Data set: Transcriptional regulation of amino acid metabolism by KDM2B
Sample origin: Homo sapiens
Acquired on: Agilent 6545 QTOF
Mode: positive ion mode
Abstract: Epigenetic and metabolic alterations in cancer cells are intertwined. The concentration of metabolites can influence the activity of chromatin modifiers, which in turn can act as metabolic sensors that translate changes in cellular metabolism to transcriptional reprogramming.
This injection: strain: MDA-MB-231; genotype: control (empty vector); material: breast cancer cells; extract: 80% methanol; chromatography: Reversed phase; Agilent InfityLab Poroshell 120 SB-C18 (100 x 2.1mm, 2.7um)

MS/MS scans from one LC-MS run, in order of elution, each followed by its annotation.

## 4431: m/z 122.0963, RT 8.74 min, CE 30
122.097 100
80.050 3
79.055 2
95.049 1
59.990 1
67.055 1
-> The ion is C8H12N+.
Peaks:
  67.055: C5H7+ (loss of C3H5N)
  79.055: C6H7+ (loss of C2H5N)
  80.050: C5H6N+ (loss of C3H6)
  122.097: C8H12N+ precursor
Possible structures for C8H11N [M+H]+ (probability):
  2-prop-2-enyl-1,4-dihydropyridine, C=CCC1=CCC=CN1 0.26
  N-[(1Z)-3-methylbuta-1,3-dienyl]prop-2-en-1-imine, C=CC=NC=CC(=C)C 0.03
  8-methyl-1-azabicyclo[4.2.0]octa-2,4-diene, CC1CC2C=CC=CN12 0.03
  other 0.68

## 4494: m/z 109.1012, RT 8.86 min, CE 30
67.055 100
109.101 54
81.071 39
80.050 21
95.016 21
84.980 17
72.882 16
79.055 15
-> The ion is C8H13+.
Peaks:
  67.055: C5H7+ (loss of C3H6)
  79.055: C6H7+ (loss of C2H6)
  81.071: C6H9+ (loss of C2H4)
  109.101: C8H13+ precursor

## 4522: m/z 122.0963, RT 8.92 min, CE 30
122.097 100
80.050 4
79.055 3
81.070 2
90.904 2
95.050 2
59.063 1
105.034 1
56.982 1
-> The ion is C8H12N+.
Peaks:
  79.055: C6H7+ (loss of C2H5N)
  80.050: C5H6N+ (loss of C3H6)
  81.070: C6H9+ (loss of C2H3N)
  122.097: C8H12N+ precursor

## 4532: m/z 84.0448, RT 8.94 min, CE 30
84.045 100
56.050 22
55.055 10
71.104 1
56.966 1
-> Not annotated.

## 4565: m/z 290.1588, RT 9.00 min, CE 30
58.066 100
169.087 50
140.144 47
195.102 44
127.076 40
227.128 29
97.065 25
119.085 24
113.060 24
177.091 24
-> The ion is C13H24NO6+.
Peaks:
  97.065: C6H9O+
  113.060: C6H9O2+
  119.085: C9H11+
  127.076: C7H11O2+
  169.087: C9H13O3+
  177.091: C11H13O2+
  195.102: C11H15O3+ (loss of C2H9NO3)
  227.128: C12H19O4+ (loss of CH5NO2)
